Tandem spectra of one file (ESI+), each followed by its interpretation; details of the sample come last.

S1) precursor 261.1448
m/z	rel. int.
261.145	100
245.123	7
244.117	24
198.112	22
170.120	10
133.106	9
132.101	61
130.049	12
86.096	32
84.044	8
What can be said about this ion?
Formula C11H20N2O5, ion [M+H]+. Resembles gamma-Glutamylleucine (OC(=O)C(CC(C)C)NC(=O)CCC(N)C(=O)O) but not peak for peak; possibly an isomer. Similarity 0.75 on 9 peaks. Elutes at 1.5 min.
Peak assignments: 84.044 = C4H6NO+ (loss of C7H15NO4); 86.096 = C5H12N+ (loss of C6H9NO5); 130.049 = C5H8NO3+ (loss of C6H13NO2); 132.101 = C6H14NO2+ (loss of C5H7NO3); 198.112 = C10H16NO3+ (loss of CH5NO2); 244.117 = C11H18NO5+ (loss of NH3); 261.145 = C11H21N2O5+ (precursor)

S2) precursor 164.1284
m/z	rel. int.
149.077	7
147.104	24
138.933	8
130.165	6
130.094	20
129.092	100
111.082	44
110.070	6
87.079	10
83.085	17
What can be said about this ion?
Ion formula C7H18NO3+; adduct and structure open. Another ion of the same compound would help confirm this. (p = 0.93). Elutes at 2.6 min.
Peak assignments: 83.085 = C6H11+ (loss of CH7NO3); 87.079 = C5H11O+ (loss of C2H7NO2); 129.092 = C7H13O2+ (loss of H2O + NH3)

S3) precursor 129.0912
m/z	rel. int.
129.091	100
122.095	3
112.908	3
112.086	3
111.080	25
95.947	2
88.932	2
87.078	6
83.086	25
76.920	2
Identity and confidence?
Ion formula C7H13O2+; adduct and structure open. (p = 0.92). Elutes at 2.6 min.
Peak assignments: 83.086 = C6H11+ (loss of CH2O2); 111.080 = C7H11O+ (loss of H2O); 129.091 = C7H13O2+ (precursor)
Possible structures for C7H12O2 [M+H]+ (probability): CC1CCC(=O)OC1C 13%; 5-propyloxolan-2-one, CCCC1CCC(=O)O1 5%; other 82%

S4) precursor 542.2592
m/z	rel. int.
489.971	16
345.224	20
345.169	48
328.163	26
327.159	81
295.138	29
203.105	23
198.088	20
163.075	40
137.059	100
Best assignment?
Likely formula C26H36O11 ([M+NH4]+, ion C26H40NO11+). (p = 0.98). Elutes at 3.1 min.
Peak assignments: 137.059 = C8H9O2+; 163.075 = C10H11O2+; 203.105 = C13H15O2+; 295.138 = C12H23O8+; 345.169 = C20H25O5+ (loss of C6H15NO6); 345.224 = C25H29O+ (loss of CH11NO10)
Possible structures for C26H36O11 [M+NH4]+ (probability): Secoisolariciresinol monoglucoside, COc1cc(CC(CO)C(COC2OC(CO)C(O)C(O)C2O)Cc2ccc(O)c(OC)c2)ccc1O 38%; COc1cc(CC(CO)C(CO)Cc2ccc(OC3OC(CO)C(O)C(O)C3O)c(OC)c2)ccc1O 7%; other 55%

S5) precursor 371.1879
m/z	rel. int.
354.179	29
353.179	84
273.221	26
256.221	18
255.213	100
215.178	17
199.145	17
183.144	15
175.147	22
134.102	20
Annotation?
Ion formula C19H31O5S+; adduct and structure open. (p = 0.94). Elutes at 4.4 min.
Peak assignments: 175.147 = C13H19+ (loss of C6H12O5S); 215.178 = C16H23+ (loss of C3H8O5S); 255.213 = C16H31S+ (loss of C3O5); 273.221 = C19H29O+ (loss of H2O4S); 353.179 = C19H29O4S+ (loss of H2O)

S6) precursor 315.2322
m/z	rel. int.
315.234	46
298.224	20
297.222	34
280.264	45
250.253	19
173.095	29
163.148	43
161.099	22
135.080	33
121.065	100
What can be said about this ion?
Ion formula C21H31O2+; adduct and structure open. (p = 0.98). Elutes at 5.0 min.
Peak assignments: 121.065 = C8H9O+ (loss of C13H22O); 135.080 = C9H11O+ (loss of C12H20O); 163.148 = C12H19+ (loss of C9H12O2); 173.095 = C12H13O+ (loss of C9H18O); 297.222 = C21H29O+ (loss of H2O); 315.234 = C21H31O2+ (precursor)
Possible structures for C21H30O2 [M+H]+ (probability): CCC1(O)CCC2C3CCC4=CC(=O)C=CC4(C)C3CCC21C 13%; 17beta-Hydroxy-7alpha,17-dimethylandrosta-1,4-dien-3-one, CC1CC2=CC(=O)C=CC2(C)C2CCC3(C)C(CCC3(C)O)C12 5%; CC1CC2(C)C(CCC2(C)O)C2CCC3=CC(=O)C=CC3(C)C12 5%; other 77%

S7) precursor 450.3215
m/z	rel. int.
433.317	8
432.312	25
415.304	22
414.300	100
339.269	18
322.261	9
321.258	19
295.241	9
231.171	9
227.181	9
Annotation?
Ion formula C26H44NO5+; adduct and structure open. Likely class: Steroids and steroid derivatives. (p = 1.00). Elutes at 5.0 min.
Peak assignments: 227.181 = C17H23+; 321.258 = C24H33+ (loss of C2H11NO5); 339.269 = C24H35O+ (loss of C2H9NO4); 414.300 = C26H40NO3+ (loss of 2 H2O); 432.312 = C26H42NO4+ (loss of H2O)

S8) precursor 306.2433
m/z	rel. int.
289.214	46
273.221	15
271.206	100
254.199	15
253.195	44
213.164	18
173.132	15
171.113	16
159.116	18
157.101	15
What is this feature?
Ion formula C19H32NO2+; adduct and structure open. (p = 0.99). Elutes at 5.1 min.
Peak assignments: 157.101 = C12H13+ (loss of C7H19NO2); 159.116 = C12H15+ (loss of C7H17NO2); 173.132 = C13H17+ (loss of C6H15NO2); 213.164 = C16H21+ (loss of C3H11NO2); 253.195 = C19H25+ (loss of 2 H2O + NH3); 271.206 = C19H27O+ (loss of H2O + NH3); 289.214 = C19H29O2+ (loss of NH3)
Possible structures for C19H28O2 [M+NH4]+ (probability): androstanedione, CC12CCC3C(CCC4CC(=O)CCC43C)C1CCC2=O 24%; Dehydroepiandrosterone, CC12CCC3C(CC=C4CC(O)CCC43C)C1CCC2=O 11%; CC12C=CC3C(CCC4CC(=O)CCC43C)C1CCC2O 6%; other 59%

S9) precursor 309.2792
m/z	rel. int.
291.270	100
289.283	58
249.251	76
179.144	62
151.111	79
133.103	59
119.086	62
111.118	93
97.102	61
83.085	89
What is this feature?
Ion formula C20H37O2+; adduct and structure open. (p = 0.99). Elutes at 8.2 min.
Peak assignments: 83.085 = C6H11+; 97.102 = C7H13+; 111.118 = C8H15+ (loss of C12H22O2); 119.086 = C9H11+ (loss of C11H26O2); 133.103 = C10H13+ (loss of C10H24O2); 151.111 = C10H15O+ (loss of C10H22O); 179.144 = C12H19O+ (loss of C8H18O); 291.270 = C20H35O+ (loss of H2O)

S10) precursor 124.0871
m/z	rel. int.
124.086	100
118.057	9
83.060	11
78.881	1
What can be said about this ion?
Ion formula C6H10N3+; adduct and structure open. (p = 0.95). Elutes at 9.4 min.
Peak assignments: 83.060 = C4H7N2+ (loss of C2H3N); 124.086 = C6H10N3+ (precursor)

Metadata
Organism or sample type: Homo sapiens
Mass spectrometer: maXis
Material: skin swab, Armpit
Treatment: personal products resumed
Method: C18 positive ESI, maXis Q-TOF
Clinical group: healthy
Time: week 9
Data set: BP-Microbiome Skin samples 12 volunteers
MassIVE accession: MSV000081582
